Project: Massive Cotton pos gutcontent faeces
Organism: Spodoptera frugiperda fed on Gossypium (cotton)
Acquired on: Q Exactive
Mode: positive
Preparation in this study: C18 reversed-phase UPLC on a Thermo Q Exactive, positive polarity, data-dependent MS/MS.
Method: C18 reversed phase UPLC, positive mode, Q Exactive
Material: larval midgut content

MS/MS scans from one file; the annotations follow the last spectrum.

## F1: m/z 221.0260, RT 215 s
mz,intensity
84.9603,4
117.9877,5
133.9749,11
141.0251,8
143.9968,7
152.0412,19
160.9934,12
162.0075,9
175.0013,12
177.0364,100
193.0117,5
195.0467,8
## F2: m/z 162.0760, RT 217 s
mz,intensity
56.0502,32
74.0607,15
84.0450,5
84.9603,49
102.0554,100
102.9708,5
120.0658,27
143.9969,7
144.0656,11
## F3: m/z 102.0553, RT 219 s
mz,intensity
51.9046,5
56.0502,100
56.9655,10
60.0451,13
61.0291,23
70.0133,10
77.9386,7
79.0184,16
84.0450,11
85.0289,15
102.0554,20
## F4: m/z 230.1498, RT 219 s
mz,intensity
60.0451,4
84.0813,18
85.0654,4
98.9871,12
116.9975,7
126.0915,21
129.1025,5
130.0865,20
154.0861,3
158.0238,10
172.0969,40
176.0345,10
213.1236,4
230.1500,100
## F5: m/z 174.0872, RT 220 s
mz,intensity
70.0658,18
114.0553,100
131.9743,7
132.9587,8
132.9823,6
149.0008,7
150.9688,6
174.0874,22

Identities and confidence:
F1 (221.0260): Not annotated.
F2 (162.0760): C6H12NO4+; most likely C6H11NO4 as [M+H]+. No structure assigned. Class: Carboxylic acids and derivatives.
Candidates for C6H11NO4 [M+H]+, with the chance of each: 15% N-acetyl-threonine, CC(=O)NC(C(=O)O)C(C)O; 5% O-acetyl-threonine, CC(=O)OC(C)C(N)C(=O)O; 80% not listed
Fragment ions: 144.0656 = C6H10NO3+ (loss of H2O); 120.0658 = C4H10NO3+ (loss of C2H2O); 102.0554 = C4H8NO2+ (loss of C2H4O2); 84.0450 = C4H6NO+ (loss of C2H6O3); 74.0607 = C3H8NO+ (loss of C3H4O3); 56.0502 = C3H6N+ (loss of C3H6O4)
F3 (102.0553): Ion formula C4H8NO2+; adduct and structure open. May be an in-source fragment.
Fragment ions: 102.0554 = C4H8NO2+ (precursor); 85.0289 = C4H5O2+ (loss of NH3); 84.0450 = C4H6NO+ (loss of H2O); 61.0291 = C2H5O2+ (loss of C2H3N); 60.0451 = C2H6NO+ (loss of C2H2O); 56.0502 = C3H6N+ (loss of CH2O2)
F4 (230.1498): C10H20N3O3+; most likely C10H19N3O3 as [M+H]+. No structure assigned. Class: Carboxylic acids and derivatives.
Candidates for C10H19N3O3 [M+H]+, with the chance of each: 18% CC(=N)NCCCCC(NC(C)=O)C(=O)O (in silico); 82% not listed
Fragment ions: 230.1500 = C10H20N3O3+ (precursor); 213.1236 = C10H17N2O3+ (loss of NH3); 172.0969 = C8H14NO3+ (loss of C2H6N2); 154.0861 = C8H12NO2+ (loss of C2H8N2O); 130.0865 = C6H12NO2+ (loss of C4H8N2O); 129.1025 = C6H13N2O+ (loss of C4H7NO2); 126.0915 = C7H12NO+ (loss of C3H8N2O2); 85.0654 = C5H9O+ (loss of C5H11N3O2); 84.0813 = C5H10N+ (loss of C5H10N2O3); 60.0451 = C2H6NO+ (loss of C8H14N2O2)
F5 (174.0872): Ion formula C6H12N3O3+; adduct and structure open.
Fragment ions: 174.0874 = C6H12N3O3+ (precursor); 114.0553 = C5H8NO2+ (loss of CH4N2O); 70.0658 = C4H8N+ (loss of C2H4N2O3)
